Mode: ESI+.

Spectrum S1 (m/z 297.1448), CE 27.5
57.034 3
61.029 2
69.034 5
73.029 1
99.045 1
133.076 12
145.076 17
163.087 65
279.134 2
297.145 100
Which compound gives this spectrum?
Likely formula C14H20N2O5 ([M+H]+, ion C14H21N2O5+). Class: Benzimidazoles.
Candidates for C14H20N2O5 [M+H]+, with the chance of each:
OCCc1nc2ccccc2n1CC(O)C(O)C(O)CO (in silico): 17%
something else: 83%
Annotated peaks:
57.034 C3H5O+
69.034 C4H5O+
133.076 C8H9N2+
145.076 C9H9N2+
163.087 C9H11N2O+
297.145 precursor

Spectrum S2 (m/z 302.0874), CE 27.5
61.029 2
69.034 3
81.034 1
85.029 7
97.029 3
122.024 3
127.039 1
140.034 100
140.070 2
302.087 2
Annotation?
Ion formula C12H16NO8+; adduct and structure open.
Annotated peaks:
85.029 C4H5O2+
140.034 C6H6NO3+
302.087 precursor

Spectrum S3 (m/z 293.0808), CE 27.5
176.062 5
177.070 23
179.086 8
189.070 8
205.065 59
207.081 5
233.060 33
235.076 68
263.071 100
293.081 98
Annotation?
Ion formula C18H13O4+; adduct and structure open.
Annotated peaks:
177.070 C14H9+
179.086 C14H11+
189.070 C15H9+
205.065 C15H9O+
207.081 C15H11O+
233.060 C16H9O2+
235.076 C16H11O2+
263.071 C17H11O3+
293.081 precursor

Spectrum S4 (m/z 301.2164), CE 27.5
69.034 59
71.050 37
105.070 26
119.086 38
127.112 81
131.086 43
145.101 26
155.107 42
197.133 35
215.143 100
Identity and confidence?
Ion formula C20H29O2+; adduct and structure open.
Annotated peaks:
69.034 C4H5O+
71.050 C4H7O+
105.070 C8H9+
119.086 C9H11+
127.112 C8H15O+
131.086 C10H11+
145.101 C11H13+
155.107 C9H15O2+
197.133 C15H17+
215.143 C15H19O+

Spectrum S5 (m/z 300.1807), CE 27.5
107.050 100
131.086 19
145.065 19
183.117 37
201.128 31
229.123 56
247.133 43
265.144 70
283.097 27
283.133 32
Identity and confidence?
Likely formula C15H22O5 ([M+NH4]+, ion C15H26NO5+).
Candidates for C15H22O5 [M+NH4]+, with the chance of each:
2-deacetylchamissonolide, C=C1C(=O)OC2CC(C)C3C(O)CC(O)C3(C)C(O)C12: 21%
C=C1C(=O)OC2C1CCC(C)C(CCC(=O)O)C2(C)O: 3%
something else: 76%
Annotated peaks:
107.050 C7H7O+
131.086 C10H11+
145.065 C10H9O+
183.117 C14H15+
201.128 C14H17O+
229.123 C15H17O2+
247.133 C15H19O3+
265.144 C15H21O4+

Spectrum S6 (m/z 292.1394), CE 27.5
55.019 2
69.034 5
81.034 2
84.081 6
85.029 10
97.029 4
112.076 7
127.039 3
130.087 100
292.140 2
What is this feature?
Likely formula C12H21NO7 ([M+H]+, ion C12H22NO7+).
Annotated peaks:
69.034 C4H5O+
84.081 C5H10N+
85.029 C4H5O2+
112.076 C6H10NO+
130.087 C6H12NO2+
292.140 precursor

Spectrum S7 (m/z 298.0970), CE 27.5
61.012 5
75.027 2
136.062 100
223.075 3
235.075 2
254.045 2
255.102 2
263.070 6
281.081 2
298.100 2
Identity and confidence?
[M+H]+, C11H15N5O3S, CSCC1OC(n2cnc3c(N)ncnc32)C(O)C1O, 5'-methylthioadenosine [level 2]. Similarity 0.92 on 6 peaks.
Annotated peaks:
61.012 C2H5S+
75.027 C3H7S+
136.062 C5H6N5+ protonated adenine
298.100 precursor

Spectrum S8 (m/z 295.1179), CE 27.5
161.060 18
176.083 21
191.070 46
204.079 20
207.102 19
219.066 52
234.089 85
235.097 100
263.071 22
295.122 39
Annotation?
Ion formula C15H19O6+; adduct and structure open.
Annotated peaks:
161.060 C10H9O2+
176.083 C11H12O2+•
191.070 C11H11O3+
204.079 C12H12O3+•
207.102 C12H15O3+
219.066 C12H11O4+
234.089 C13H14O4+•
235.097 C13H15O4+
295.122 precursor

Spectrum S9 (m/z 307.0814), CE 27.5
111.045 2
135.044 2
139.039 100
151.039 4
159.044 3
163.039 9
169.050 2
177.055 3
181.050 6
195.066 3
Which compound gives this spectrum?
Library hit: Epigallocatechin; C15H14O7; [M+H]+; Oc1cc(O)c2c(c1)OC(c1cc(O)c(O)c(O)c1)C(O)C2.
Annotated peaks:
111.045 C6H7O2+
135.044 C8H7O2+
139.039 C7H7O3+
151.039 C8H7O3+
159.044 C10H7O2+
163.039 C9H7O3+
169.050 C8H9O4+
177.055 C10H9O3+
181.050 C9H9O4+ (*C1Oc2cc(O)cc(O)c2CC1O)
195.066 C10H11O4+

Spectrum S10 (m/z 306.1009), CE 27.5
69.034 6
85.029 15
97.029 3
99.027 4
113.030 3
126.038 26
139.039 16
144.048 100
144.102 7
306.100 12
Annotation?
Likely formula C12H19NO6S ([M+H]+, ion C12H20NO6S+).
Candidates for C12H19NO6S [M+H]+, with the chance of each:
Cc1ncsc1CCOC1OC(CO)C(O)C(O)C1O (in silico): 21%
Cc1csc(CCOC2OC(CO)C(O)C(O)C2O)n1: 3%
something else: 76%
Annotated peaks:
69.034 C4H5O+
85.029 C4H5O2+
99.027 C5H7S+
126.038 C6H8NS+
139.039 C7H7O3+
144.048 C6H10NOS+
144.102 C7H14NO2+
306.100 precursor

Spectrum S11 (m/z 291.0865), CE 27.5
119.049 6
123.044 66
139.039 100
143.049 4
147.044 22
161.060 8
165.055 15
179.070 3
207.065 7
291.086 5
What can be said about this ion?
Neutral formula C15H14O6 ([M+H]+); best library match epicatechin, SMILES Oc1cc(O)c2c(c1)OC(c1ccc(O)c(O)c1)C(O)C2. Ambiguous: 3`,4,4`,5,7-Pentahydroxyflavan (Oc1cc(O)c2c(c1)OC(c1ccc(O)c(O)c1)CC2O) fits too.
Annotated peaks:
119.049 C8H7O+
123.044 C7H7O2+
139.039 C7H7O3+
143.049 C10H7O+
147.044 C9H7O2+
161.060 C10H9O2+
165.055 C9H9O3+
179.070 C10H11O3+
207.065 C11H11O4+
291.086 precursor

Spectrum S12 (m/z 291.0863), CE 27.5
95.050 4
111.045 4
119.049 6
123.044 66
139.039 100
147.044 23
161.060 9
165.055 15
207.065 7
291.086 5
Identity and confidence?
Level 2: epicatechin | C15H14O6 | [M+H]+ | Oc1cc(O)cc2c1CC(O)C(c1ccc(O)c(O)c1)O2 Could also be 3`,4,4`,5,7-Pentahydroxyflavan (Oc1cc(O)c2c(c1)OC(c1ccc(O)c(O)c1)CC2O).
Annotated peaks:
95.050 C6H7O+
111.045 C6H7O2+
119.049 C8H7O+
123.044 C7H7O2+
139.039 C7H7O3+
147.044 C9H7O2+
161.060 C10H9O2+
165.055 C9H9O3+
207.065 C11H11O4+
291.086 precursor

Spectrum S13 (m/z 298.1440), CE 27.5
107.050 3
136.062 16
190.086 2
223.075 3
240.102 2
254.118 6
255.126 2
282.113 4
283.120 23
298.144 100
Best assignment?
Ion formula C18H20NO3+; adduct and structure open.
Candidates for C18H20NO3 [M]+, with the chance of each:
COc1cc2c(cc1O)C(Cc1ccc(O)cc1)=[N+](C)CC2: 18%
COc1cc2c(cc1O)CC[N+](C)=C2Cc1ccc(O)cc1: 8%
something else: 74%
Annotated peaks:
107.050 C7H7O+
190.086 C11H12NO2+
223.075 C15H11O2+
240.102 C15H14NO2+
254.118 C16H16NO2+
255.126 C16H17NO2+•
282.113 C17H16NO3+
283.120 C17H17NO3+•
298.144 precursor

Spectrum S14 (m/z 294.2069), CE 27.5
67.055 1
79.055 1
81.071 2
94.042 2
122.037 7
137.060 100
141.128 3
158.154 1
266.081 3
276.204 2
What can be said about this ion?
Ion formula C17H28NO3+; adduct and structure open.
Annotated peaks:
137.060 C8H9O2+

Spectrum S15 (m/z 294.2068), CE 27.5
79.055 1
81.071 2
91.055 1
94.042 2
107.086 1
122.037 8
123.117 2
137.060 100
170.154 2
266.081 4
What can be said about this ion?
Ion formula C17H28NO3+; adduct and structure open. Class: Phenols.
Annotated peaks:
137.060 C8H9O2+

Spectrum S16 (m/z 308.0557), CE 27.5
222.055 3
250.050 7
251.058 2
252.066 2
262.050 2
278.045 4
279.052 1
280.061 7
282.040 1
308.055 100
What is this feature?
Likely formula C17H9NO5 ([M+H]+, ion C17H10NO5+).
Annotated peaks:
222.055 C14H8NO2+
250.050 C15H8NO3+
251.058 C15H9NO3+•
252.066 C15H10NO3+
279.052 C16H9NO4+•
280.061 C16H10NO4+
282.040 C15H8NO5+
308.055 precursor

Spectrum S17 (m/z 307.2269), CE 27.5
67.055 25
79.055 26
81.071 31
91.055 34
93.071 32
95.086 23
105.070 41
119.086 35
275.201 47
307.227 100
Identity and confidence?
Ion formula C19H31O3+; adduct and structure open.
Candidates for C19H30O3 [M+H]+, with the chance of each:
CCC=CCC1C(=O)C=CC1CCCCCCCC(=O)OC: 10%
something else: 90%
Annotated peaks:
67.055 C5H7+
79.055 C6H7+
81.071 C6H9+
91.055 C7H7+
93.071 C7H9+
95.086 C7H11+
105.070 C8H9+
119.086 C9H11+
275.201 C18H27O2+
307.227 precursor

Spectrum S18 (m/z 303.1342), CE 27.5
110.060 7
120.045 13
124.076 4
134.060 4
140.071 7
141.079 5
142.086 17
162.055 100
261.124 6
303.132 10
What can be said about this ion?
Likely formula C16H18N2O4 ([M+H]+, ion C16H19N2O4+).
Annotated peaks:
110.060 C6H8NO+
120.045 C7H6NO+
140.071 C7H10NO2+
142.086 C7H12NO2+
162.055 C9H8NO2+
261.124 C14H17N2O3+
303.132 precursor

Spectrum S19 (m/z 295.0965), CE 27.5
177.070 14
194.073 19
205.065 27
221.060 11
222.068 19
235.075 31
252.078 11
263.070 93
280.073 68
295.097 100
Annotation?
Ion formula C18H15O4+; adduct and structure open.
Candidates, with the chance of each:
COc1c(O)ccc2c(-c3ccc4c(c3)OCO4)cccc12 as [M+H]+ (in silico): 7%
COc1cc2c3c(c1O)-c1cc4c(cc1CC3OCC2)OCO4 as [M+H-H2O]+: 4%
COc1c(O)ccc2cc(-c3ccc4c(c3)OCO4)ccc12 as [M+H]+ (in silico): 3%
something else: 86%
Annotated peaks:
177.070 C14H9+
194.073 C14H10O+•
205.065 C15H9O+
221.060 C15H9O2+
222.068 C15H10O2+•
235.075 C16H11O2+
252.078 C16H12O3+•
263.070 C17H11O3+
280.073 C17H12O4+•
295.097 precursor

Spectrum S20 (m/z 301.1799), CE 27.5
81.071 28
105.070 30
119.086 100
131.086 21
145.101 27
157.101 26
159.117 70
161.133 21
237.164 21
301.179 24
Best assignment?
Ion formula C19H25O3+; adduct and structure open.
Annotated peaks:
81.071 C6H9+
105.070 C8H9+
119.086 C9H11+
131.086 C10H11+
145.101 C11H13+
157.101 C12H13+
159.117 C12H15+
161.133 C12H17+
237.164 C18H21+
301.179 precursor

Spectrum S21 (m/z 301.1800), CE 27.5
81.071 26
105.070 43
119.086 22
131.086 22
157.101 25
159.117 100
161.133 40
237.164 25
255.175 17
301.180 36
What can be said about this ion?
Ion formula C19H25O3+; adduct and structure open.
Annotated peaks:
81.071 C6H9+
105.070 C8H9+
119.086 C9H11+
131.086 C10H11+
157.101 C12H13+
159.117 C12H15+
161.133 C12H17+
237.164 C18H21+
255.175 C18H23O+
301.180 precursor

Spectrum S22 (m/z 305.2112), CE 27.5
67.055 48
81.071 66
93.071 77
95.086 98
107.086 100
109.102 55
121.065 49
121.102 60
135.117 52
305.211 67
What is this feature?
Level 4: C19H29O3+.
Annotated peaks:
67.055 C5H7+
81.071 C6H9+
93.071 C7H9+
95.086 C7H11+
107.086 C8H11+
109.102 C8H13+
121.065 C8H9O+
121.102 C9H13+
135.117 C10H15+
305.211 precursor

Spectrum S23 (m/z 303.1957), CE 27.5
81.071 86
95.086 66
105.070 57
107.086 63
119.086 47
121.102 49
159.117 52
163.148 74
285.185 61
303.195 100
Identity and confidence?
Ion formula C19H27O3+; adduct and structure open.
Annotated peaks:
81.071 C6H9+
95.086 C7H11+
105.070 C8H9+
107.086 C8H11+
119.086 C9H11+
121.102 C9H13+
159.117 C12H15+
163.148 C12H19+
285.185 C19H25O2+
303.195 precursor

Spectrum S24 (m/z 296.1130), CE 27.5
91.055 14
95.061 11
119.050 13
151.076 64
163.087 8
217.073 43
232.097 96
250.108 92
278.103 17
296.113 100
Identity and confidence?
Likely formula C14H17NO6 ([M+H]+, ion C14H18NO6+).
Annotated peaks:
91.055 C7H7+
119.050 C8H7O+
151.076 C9H11O2+
217.073 C12H11NO3+•
232.097 C13H14NO3+
250.108 C13H16NO4+
278.103 C14H16NO5+
296.113 precursor

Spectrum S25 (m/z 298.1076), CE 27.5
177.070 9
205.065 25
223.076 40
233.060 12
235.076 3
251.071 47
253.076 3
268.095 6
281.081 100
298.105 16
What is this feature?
Ion formula C17H16NO4+; adduct and structure open.
Annotated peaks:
177.070 C14H9+
205.065 C15H9O+
223.076 C15H11O2+
233.060 C16H9O2+
251.071 C16H11O3+
281.081 C17H13O4+
298.105 precursor

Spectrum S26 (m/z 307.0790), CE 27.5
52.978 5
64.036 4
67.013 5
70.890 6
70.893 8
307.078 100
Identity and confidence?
Unassigned.

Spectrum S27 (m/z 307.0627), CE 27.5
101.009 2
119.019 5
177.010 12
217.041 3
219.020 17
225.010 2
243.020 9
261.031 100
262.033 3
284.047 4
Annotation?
No confident match or formula.

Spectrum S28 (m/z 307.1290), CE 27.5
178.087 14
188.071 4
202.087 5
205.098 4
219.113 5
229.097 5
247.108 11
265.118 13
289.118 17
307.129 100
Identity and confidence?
Ion formula C15H19N2O5+; adduct and structure open.
Annotated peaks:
178.087 C10H12NO2+
188.071 C11H10NO2+
202.087 C12H12NO2+
205.098 C11H13N2O2+
219.113 C12H15N2O2+
229.097 C13H13N2O2+
247.108 C13H15N2O3+
265.118 C13H17N2O4+
289.118 C15H17N2O4+
307.129 precursor

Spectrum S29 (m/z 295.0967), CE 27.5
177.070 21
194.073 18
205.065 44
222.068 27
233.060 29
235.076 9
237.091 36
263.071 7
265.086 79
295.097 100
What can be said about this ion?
Ion formula C18H15O4+; adduct and structure open.
Candidates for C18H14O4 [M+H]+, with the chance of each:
COc1cc2cccc(-c3ccc4c(c3)OCO4)c2cc1O (in silico): 7%
5-(5-ethenyl-7-methoxy-1-benzofuran-2-yl)-1,3-benzodioxole, C=Cc1cc(OC)c2oc(-c3ccc4c(c3)OCO4)cc2c1: 3%
something else: 90%
Annotated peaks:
177.070 C14H9+
194.073 C14H10O+•
205.065 C15H9O+
222.068 C15H10O2+•
233.060 C16H9O2+
235.076 C16H11O2+
237.091 C16H13O2+
263.071 C17H11O3+
265.086 C17H13O3+
295.097 precursor

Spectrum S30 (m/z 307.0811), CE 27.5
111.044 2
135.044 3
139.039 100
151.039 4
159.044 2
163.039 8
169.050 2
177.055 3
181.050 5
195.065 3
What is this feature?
Level 2: Epigallocatechin | C15H14O7 | [M+H]+ | Oc1cc(O)c2c(c1)OC(c1cc(O)c(O)c(O)c1)C(O)C2 No standard was run, so an isomer is possible.
Annotated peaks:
111.044 C6H7O2+
135.044 C8H7O2+
139.039 C7H7O3+
151.039 C8H7O3+
159.044 C10H7O2+
163.039 C9H7O3+
169.050 C8H9O4+
177.055 C10H9O3+
181.050 C9H9O4+ (*C1Oc2cc(O)cc(O)c2CC1O)
195.065 C10H11O4+

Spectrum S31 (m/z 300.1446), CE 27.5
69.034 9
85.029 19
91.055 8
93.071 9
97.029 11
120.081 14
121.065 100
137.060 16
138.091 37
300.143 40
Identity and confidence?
Likely formula C14H21NO6 ([M+H]+, ion C14H22NO6+).
Candidates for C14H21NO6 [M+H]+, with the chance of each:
NCCc1ccc(OC2OC(CO)C(O)C(O)C2O)cc1 (in silico): 18%
something else: 82%
Annotated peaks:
69.034 C4H5O+
85.029 C4H5O2+
91.055 C7H7+
93.071 C7H9+
97.029 C5H5O2+
120.081 C8H10N+
121.065 C8H9O+
137.060 C8H9O2+
138.091 C8H12NO+
300.143 precursor

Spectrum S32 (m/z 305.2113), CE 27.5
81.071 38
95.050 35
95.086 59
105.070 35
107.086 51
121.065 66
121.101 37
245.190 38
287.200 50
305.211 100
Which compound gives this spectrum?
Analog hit: FA 18:4;O | [M+H-H2O]+ | delta +30.0106 | +CH2O. Ion formula C19H29O3+. The scaffold is a hypothesis.
Annotated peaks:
81.071 C6H9+
95.050 C6H7O+
95.086 C7H11+
105.070 C8H9+
107.086 C8H11+
121.065 C8H9O+
121.101 C9H13+
287.200 C19H27O2+
305.211 precursor

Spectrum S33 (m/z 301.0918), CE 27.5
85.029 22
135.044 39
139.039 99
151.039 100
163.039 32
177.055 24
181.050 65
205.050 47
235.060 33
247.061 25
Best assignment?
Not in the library, but it fragments like 2-(hydroxymethyl)-6-(3-hydroxy-5-methylphenoxy)oxane-3,4,5-triol (Cc1cc(O)cc(OC2OC(CO)C(O)C(O)C2O)c1) offset by +13.9793 = +O -H2. Formula C13H16O8, [M+H]+. The scaffold is a hypothesis.
Annotated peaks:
85.029 C4H5O2+
135.044 C8H7O2+
139.039 C7H7O3+
151.039 C8H7O3+
163.039 C9H7O3+
177.055 C10H9O3+
181.050 C9H9O4+
205.050 C11H9O4+
235.060 C12H11O5+
247.061 C13H11O5+

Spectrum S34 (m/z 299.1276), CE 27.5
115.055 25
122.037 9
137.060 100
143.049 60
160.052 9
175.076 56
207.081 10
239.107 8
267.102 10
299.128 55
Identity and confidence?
Ion formula C18H19O4+; adduct and structure open.
Candidates, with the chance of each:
COc1cc(C=CC=Cc2ccc(O)c(OC)c2)ccc1O as [M+H]+: 33%
COc1cc(C2COCC2c2ccc(O)c(OC)c2)ccc1O as [M+H-H2O]+: 6%
C=C1CC(c2ccc(O)c(OC)c2)Oc2c(OC)cccc21 as [M+H]+: 4%
C=Cc1cc2c(c(OC)c1)OC(c1ccc(O)c(OC)c1)C2 as [M+H]+: 3%
something else: 54%
Annotated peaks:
115.055 C9H7+
137.060 C8H9O2+
143.049 C10H7O+
175.076 C11H11O2+
207.081 C15H11O+
239.107 C16H15O2+
267.102 C17H15O3+
299.128 precursor

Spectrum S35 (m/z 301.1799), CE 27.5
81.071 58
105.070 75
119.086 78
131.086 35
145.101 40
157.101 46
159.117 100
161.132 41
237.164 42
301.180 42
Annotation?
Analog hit: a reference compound | CC1(C(=O)O)CCCC2(C)C1CCC13CC(CCC21)C1(CO)OC31 | [M+H-H2O]+ | delta -16.0313 | -CH4. Ion formula C19H25O3+. The link is tentative.
Annotated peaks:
81.071 C6H9+
105.070 C8H9+
119.086 C9H11+
131.086 C10H11+
145.101 C11H13+
157.101 C12H13+
159.117 C12H15+
237.164 C18H21+
301.180 precursor

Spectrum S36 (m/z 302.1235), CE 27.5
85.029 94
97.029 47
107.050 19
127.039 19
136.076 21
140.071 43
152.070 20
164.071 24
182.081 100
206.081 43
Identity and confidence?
Likely formula C13H19NO7 ([M+H]+, ion C13H20NO7+).
Candidates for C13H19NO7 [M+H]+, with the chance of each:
CCC1=C(C)C(=O)N(C2OC(CO)C(O)C(O)C2O)C1=O: 35%
something else: 65%
Annotated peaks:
85.029 C4H5O2+
97.029 C5H5O2+
107.050 C7H7O+
127.039 C6H7O3+
136.076 C8H10NO+
140.071 C7H10NO2+
152.070 C8H10NO2+
164.071 C9H10NO2+
182.081 C9H12NO3+
206.081 C11H12NO3+

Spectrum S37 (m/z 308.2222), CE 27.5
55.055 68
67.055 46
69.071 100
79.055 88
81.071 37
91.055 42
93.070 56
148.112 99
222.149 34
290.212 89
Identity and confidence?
Ion formula C18H30NO3+; adduct and structure open.
Annotated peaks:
55.055 C4H7+
67.055 C5H7+
69.071 C5H9+
79.055 C6H7+
81.071 C6H9+
91.055 C7H7+
93.070 C7H9+
148.112 C10H14N+
222.149 C13H20NO2+
290.212 C18H28NO2+

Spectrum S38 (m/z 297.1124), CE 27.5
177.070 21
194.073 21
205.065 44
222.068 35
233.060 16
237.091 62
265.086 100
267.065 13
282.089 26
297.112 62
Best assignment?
Ion formula C18H17O4+; adduct and structure open.
Annotated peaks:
177.070 C14H9+
194.073 C14H10O+•
205.065 C15H9O+
222.068 C15H10O2+•
233.060 C16H9O2+
237.091 C16H13O2+
265.086 C17H13O3+
267.065 C16H11O4+
282.089 C17H14O4+•
297.112 precursor

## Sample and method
Species named by the depositors: Laurus nobilis
Mass spectrometer: Q Exactive
Data set: Reference metabolome of Laurus nobilis, several tissues, redundant spectra removed
